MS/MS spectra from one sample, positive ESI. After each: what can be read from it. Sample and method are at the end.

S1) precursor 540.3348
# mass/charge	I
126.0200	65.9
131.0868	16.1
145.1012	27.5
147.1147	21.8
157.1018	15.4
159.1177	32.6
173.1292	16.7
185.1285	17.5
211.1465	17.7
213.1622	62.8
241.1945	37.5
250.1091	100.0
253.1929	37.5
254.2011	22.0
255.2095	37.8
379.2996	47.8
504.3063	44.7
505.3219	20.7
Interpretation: Level 3: related to the [M+H-H2O]+ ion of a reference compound, CC(CCC(=O)NCCS(=O)(=O)O)C1C(O)CC2C3C(O)CC4CC(O)CCC4(C)C3CCC21C, with +C3H6 (+42.0470 Da). 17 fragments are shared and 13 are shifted. Ion formula C29H50NO6S+. Treat the relationship as a lead only. It comes off at 289 s.
Assigned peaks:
  255.2095: C19H27+
  253.1929: C19H25+
  250.1091: C10H20NO4S+
  241.1945: C18H25+
  213.1622: C16H21+
  211.1465: C16H19+
  159.1177: C12H15+
  157.1018: C12H13+
  145.1012: C11H13+
  126.0200: C2H8NO3S+

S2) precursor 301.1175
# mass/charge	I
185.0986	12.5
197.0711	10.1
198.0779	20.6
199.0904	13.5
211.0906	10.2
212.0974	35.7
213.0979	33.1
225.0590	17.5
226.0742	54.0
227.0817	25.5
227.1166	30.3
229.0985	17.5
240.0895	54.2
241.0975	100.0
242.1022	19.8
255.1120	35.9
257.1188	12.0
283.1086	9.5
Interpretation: C16H17N2O4+; most likely C16H16N2O4 as [M+H]+. No structure assigned. Confidence 0.74. It comes off at 251 s.
Assigned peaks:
  283.1086: C16H15N2O3+ (H2O lost)
  255.1120: C15H15N2O2+ (CH2O2 lost)
  241.0975: C14H13N2O2+ (C2H4O2 lost)
  229.0985: C13H13N2O2+ (C3H4O2 lost)
  227.1166: C14H15N2O+ (C2H2O3 lost)
  227.0817: C13H11N2O2+ (C3H6O2 lost)
  197.0711: C12H9N2O+

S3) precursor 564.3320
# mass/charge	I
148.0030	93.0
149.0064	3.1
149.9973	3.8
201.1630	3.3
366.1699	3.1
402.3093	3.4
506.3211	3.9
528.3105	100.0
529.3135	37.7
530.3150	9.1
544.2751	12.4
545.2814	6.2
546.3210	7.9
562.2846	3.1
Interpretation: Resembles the [M+Na]+ spectrum of Taurodeoxycholic acid (CC(CCC(=O)NCCS(=O)(=O)O)C1CCC2C3CCC4CC(O)CCC4(C)C3CC(O)C12C, m/z 522.2860); the precursor differs by +C3H6. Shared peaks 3, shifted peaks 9. That gives C29H51NO6S ([M+Na]+). The link is tentative. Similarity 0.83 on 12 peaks. It comes off at 306 s.
Assigned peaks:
  546.3210: C29H49NNaO5S+ (H2O lost)
  149.9973: C5H5NNaOS+

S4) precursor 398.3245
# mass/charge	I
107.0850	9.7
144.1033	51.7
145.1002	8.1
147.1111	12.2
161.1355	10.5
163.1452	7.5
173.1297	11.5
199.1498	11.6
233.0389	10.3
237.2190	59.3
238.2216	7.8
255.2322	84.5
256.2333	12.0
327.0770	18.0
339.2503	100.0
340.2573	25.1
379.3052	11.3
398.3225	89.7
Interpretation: The ion is C23H44NO4+. Class: Fatty Acyls. Confidence 0.94. It comes off at 363 s.
Assigned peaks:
  398.3225: C23H44NO4+ precursor
  339.2503: C20H35O4+ (C3H9N lost)
  255.2322: C16H31O2+
  237.2190: C16H29O+
  145.1002: C11H13+
  107.0850: C8H11+

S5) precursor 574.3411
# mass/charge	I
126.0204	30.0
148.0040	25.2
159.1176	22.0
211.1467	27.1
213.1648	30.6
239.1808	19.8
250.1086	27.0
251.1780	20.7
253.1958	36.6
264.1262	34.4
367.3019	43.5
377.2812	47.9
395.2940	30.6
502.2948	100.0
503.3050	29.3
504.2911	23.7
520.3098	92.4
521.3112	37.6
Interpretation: The ion is C29H52NO8S+. Class: Steroids and steroid derivatives. Confidence 0.99. It comes off at 282 s.
Assigned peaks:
  520.3098: C29H46NO5S+ (3 H2O lost)
  502.2948: C29H44NO4S+ (H8O4 lost)
  377.2812: C27H37O+
  367.3019: C23H43OS+
  264.1262: C11H22NO4S+
  251.1780: C19H23+
  211.1467: C16H19+
  159.1176: C12H15+
  126.0204: C2H8NO3S+

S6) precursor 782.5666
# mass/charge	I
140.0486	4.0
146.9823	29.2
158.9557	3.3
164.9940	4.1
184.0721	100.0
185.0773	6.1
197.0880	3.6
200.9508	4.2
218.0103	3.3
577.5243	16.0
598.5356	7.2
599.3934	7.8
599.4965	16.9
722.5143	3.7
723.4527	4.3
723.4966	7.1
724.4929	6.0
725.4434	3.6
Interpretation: The ion is C42H82NNaO8P+. Class: Glycerophospholipids. Confidence 0.97. It comes off at 474 s.
Assigned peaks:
  724.4929: C38H72NNaO8P+ (C4H10 lost)
  723.4966: C39H73NaO8P+ (C3H9N lost)
  140.0486: C10H6N+

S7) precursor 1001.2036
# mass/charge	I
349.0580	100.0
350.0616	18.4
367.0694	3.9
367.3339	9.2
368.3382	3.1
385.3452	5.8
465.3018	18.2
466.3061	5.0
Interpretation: Unknown. It comes off at 364 s.

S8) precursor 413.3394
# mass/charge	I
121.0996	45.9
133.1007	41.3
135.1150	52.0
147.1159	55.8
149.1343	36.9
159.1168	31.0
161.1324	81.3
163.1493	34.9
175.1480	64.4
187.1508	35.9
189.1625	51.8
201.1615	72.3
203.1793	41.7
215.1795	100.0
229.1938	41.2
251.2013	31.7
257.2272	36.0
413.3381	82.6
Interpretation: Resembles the [M+H-H2O]+ spectrum of 26-Hydroxycholesterol (CC(CO)CCCC(C)C1CCC2C3CC=C4CC(O)CCC4(C)C3CCC12C, m/z 385.3465); the precursor differs by +CO. (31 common, 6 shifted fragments) That gives C28H45O2+. The scaffold is a hypothesis. It comes off at 440 s.
Assigned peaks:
  413.3381: C28H45O2+ precursor
  257.2272: C19H29+
  251.2013: C16H27O2+
  229.1938: C17H25+
  215.1795: C16H23+
  203.1793: C15H23+
  201.1615: C15H21+
  189.1625: C14H21+
  175.1480: C13H19+
  161.1324: C12H17+
  159.1168: C12H15+
  147.1159: C11H15+
  135.1150: C10H15+
  133.1007: C10H13+
  121.0996: C9H13+

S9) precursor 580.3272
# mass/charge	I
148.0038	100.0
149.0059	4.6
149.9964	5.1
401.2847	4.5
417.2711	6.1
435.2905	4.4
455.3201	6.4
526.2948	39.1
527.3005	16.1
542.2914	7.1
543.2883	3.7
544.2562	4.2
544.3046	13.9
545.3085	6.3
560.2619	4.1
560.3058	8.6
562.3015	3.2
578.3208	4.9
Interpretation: C29H51NNaO7S+; most likely C29H51NO7S as [M+Na]+. No structure assigned. Class: Steroids and steroid derivatives. Confidence 0.92. It comes off at 275 s.
Ranked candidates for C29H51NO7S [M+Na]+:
  CC(CCCC(C)C1CCC2C3C(O)CC4CC(O)CCC4(C)C3CC(O)C12C)C(=O)NCCS(=O)(=O)O, p=30%
  other, p=70%
Assigned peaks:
  149.9964: C5H5NNaOS+

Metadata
Source given for the study: animalia
Mass spectrometer: maXis
Preparation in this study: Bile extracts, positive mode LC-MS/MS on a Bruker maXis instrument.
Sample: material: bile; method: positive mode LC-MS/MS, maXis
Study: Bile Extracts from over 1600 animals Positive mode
Keywords: Bile Acids, Animals, Bile Salts
